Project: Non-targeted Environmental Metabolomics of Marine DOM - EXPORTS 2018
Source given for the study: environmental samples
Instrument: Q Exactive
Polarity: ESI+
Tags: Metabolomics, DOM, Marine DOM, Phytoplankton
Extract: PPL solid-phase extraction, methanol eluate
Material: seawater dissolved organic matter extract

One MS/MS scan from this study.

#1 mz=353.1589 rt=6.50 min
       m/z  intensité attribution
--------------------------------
   173.096         13 C12H13O+
   193.085         20
   209.079         16
   223.094         15
   229.122         18 C15H17O2+
   237.110         12
   243.138         14 C16H19O2+
   247.133         14 C15H19O3+
   261.150         12
   289.144         26 C17H21O4+ loss of CH2O2 + H2O
   293.139         12 C16H21O5+ loss of C2H4O2
   307.155         18 C17H23O5+ loss of CH2O2
   317.139         18 C18H21O5+ loss of 2 H2O
   317.176         14
   335.149         24 C18H23O6+ loss of H2O
   335.186         15
   336.151         13
   353.159        100 C18H25O7+ precursor
Annotation: Likely formula C18H24O7 ([M+H]+, ion C18H25O7+).
